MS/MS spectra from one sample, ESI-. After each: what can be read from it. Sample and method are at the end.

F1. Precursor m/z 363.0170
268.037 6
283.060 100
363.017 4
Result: C16H11O8S-; most likely C16H12O8S as [M-H]-. No structure assigned. Estimated probability 0.96. RT 232 s. Collision energy 30.
Peaks: m/z 283.060 C16H11O5- | m/z 363.017 C16H11O8S- (precursor)

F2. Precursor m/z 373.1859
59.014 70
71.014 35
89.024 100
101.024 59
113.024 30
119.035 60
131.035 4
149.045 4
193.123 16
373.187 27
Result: C18H30O8, seen as [M-H]-. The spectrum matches 2-[2-[(Z)-pent-2-enyl]-3-[3,4,5-trihydroxy-6-(hydroxymethyl)oxan-2-yl]oxycyclopentyl]acetic acid, CCC=CCC1C(CC(=O)O)CCC1OC1OC(CO)C(O)C(O)C1O (MSI level 2). Stereochemistry is not determined. Class: Lipids and lipid-like molecules / Fatty Acyls. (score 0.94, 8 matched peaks). RT 233 s. Collision energy 30.
Peaks: m/z 59.014 C2H3O2- | m/z 71.014 C3H3O2- | m/z 89.024 C3H5O3- | m/z 101.024 C4H5O3- | m/z 113.024 C5H5O3- | m/z 119.035 C4H7O4- | m/z 193.123 C12H17O2- | m/z 373.187 C18H29O8- (precursor)

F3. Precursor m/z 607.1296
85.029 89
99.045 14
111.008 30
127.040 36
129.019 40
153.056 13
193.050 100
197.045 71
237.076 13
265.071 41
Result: C27H27O16-; most likely C27H28O16 as [M-H]-. No structure assigned. Estimated probability 0.99. RT 231 s. Collision energy 30.
Peaks: m/z 85.029 C4H5O2- | m/z 99.045 C5H7O2- | m/z 111.008 C5H3O3- | m/z 127.040 C6H7O3- | m/z 129.019 C5H5O4- | m/z 153.056 C8H9O3- | m/z 193.050 C10H9O4- | m/z 197.045 C9H9O5- | m/z 237.076 C12H13O5- | m/z 265.071 C13H13O6-

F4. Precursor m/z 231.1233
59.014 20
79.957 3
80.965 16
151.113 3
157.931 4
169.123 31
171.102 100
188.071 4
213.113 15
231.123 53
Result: The ion is C11H19O5-. Estimated probability 1.00. RT 232 s. Collision energy 30.
Peaks: m/z 59.014 C2H3O2- | m/z 169.123 C10H17O2- | m/z 171.102 C9H15O3- | m/z 213.113 C11H17O4- | m/z 231.123 C11H19O5- (precursor)

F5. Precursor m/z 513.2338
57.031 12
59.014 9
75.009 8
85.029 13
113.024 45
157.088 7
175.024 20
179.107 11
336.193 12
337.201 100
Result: The ion is C25H37O11-. Estimated probability 0.98. RT 233 s. Collision energy 30.
Peaks: m/z 59.014 C2H3O2- | m/z 75.009 C2H3O3- | m/z 85.029 C4H5O2- | m/z 113.024 C5H5O3- | m/z 175.024 C6H7O6- | m/z 179.107 C11H15O2- | m/z 336.193 C19H28O5-• | m/z 337.201 C19H29O5-

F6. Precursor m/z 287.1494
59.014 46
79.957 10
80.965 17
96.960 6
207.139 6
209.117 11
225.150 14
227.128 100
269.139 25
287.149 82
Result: The ion is C14H23O6-. Estimated probability 1.00. RT 231 s. Collision energy 30.
Peaks: m/z 59.014 C2H3O2- | m/z 207.139 C13H19O2- | m/z 209.117 C12H17O3- | m/z 225.150 C13H21O3- | m/z 227.128 C12H19O4- | m/z 269.139 C14H21O5- | m/z 287.149 C14H23O6- (precursor)

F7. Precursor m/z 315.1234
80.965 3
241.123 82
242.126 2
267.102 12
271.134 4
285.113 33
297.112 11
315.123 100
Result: The ion is C18H19O5-. Estimated probability 1.00. RT 233 s. Collision energy 30.
Peaks: m/z 241.123 C16H17O2- | m/z 267.102 C17H15O3- | m/z 271.134 C17H19O3- | m/z 285.113 C17H17O4- | m/z 297.112 C18H17O4- | m/z 315.123 C18H19O5- (precursor)

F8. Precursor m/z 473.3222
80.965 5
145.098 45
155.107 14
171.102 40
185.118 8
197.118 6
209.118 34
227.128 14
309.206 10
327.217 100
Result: The ion is best explained as C24H45N2O7-. RT 232 s. Collision energy 30.
Peaks: m/z 145.098 C6H13N2O2- | m/z 155.107 C9H15O2- | m/z 171.102 C9H15O3- | m/z 185.118 C10H17O3- | m/z 197.118 C11H17O3- | m/z 209.118 C12H17O3- | m/z 227.128 C12H19O4- | m/z 309.206 C18H29O4- | m/z 327.217 C18H31O5-

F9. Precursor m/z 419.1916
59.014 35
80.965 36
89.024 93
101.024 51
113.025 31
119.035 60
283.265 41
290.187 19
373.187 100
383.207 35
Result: The ion is C19H31O10-. Estimated probability 1.00. RT 234 s. Collision energy 30.
Peaks: m/z 59.014 C2H3O2- | m/z 89.024 C3H5O3- | m/z 101.024 C4H5O3- | m/z 113.025 C5H5O3- | m/z 119.035 C4H7O4- | m/z 373.187 C18H29O8-

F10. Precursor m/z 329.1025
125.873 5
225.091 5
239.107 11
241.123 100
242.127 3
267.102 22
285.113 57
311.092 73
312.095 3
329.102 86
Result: C18H17O6-; most likely C18H18O6 as [M-H]-. No structure assigned. Estimated probability 0.99. RT 234 s. Collision energy 30.
Peaks: m/z 225.091 C15H13O2- | m/z 239.107 C16H15O2- | m/z 241.123 C16H17O2- | m/z 267.102 C17H15O3- | m/z 285.113 C17H17O4- | m/z 311.092 C18H15O5- | m/z 329.102 C18H17O6- (precursor)
Chance of each structure for C18H18O6 [M-H]-: O=C(O)CCc1ccc(O)c(-c2cc(CCC(=O)O)ccc2O)c1, p=0.45 | CCc1cc(Cc2cc(C)c(O)c(C(=O)O)c2)cc(C(=O)O)c1O, p=0.06 | O=C(O)CCc1ccc(O)c(-c2ccc(O)c(CCC(=O)O)c2)c1 (in silico), p=0.03 | other, p=0.46

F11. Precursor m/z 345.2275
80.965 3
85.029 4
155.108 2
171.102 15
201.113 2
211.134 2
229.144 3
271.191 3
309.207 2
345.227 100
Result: The ion is C18H33O6-. Estimated probability 1.00. RT 234 s. Collision energy 30.
Peaks: m/z 85.029 C4H5O2- | m/z 155.108 C9H15O2- | m/z 171.102 C9H15O3- | m/z 201.113 C10H17O4- | m/z 211.134 C12H19O3- | m/z 229.144 C12H21O4- | m/z 271.191 C15H27O4- | m/z 309.207 C18H29O4- | m/z 345.227 C18H33O6- (precursor)

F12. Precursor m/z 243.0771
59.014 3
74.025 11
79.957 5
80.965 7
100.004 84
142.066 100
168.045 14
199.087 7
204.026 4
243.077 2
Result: The ion is C13H11N2O3-. Estimated probability 1.00. RT 234 s. Collision energy 30.
Peaks: m/z 74.025 C2H4NO2- | m/z 100.004 C3H2NO3- | m/z 142.066 C10H8N- | m/z 168.045 C11H6NO- | m/z 199.087 C12H11N2O- | m/z 243.077 C13H11N2O3- (precursor)

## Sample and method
Sample origin: Mus musculus
Mass spectrometer: Thermo Orbitrap Exploris 120
Run details: material: ileal contents; strain: C57BL/6J; treatment: saline control (gavage); extract: 80% methanol-water; dose: 0 mg/kg; time: 8 weeks
Dataset: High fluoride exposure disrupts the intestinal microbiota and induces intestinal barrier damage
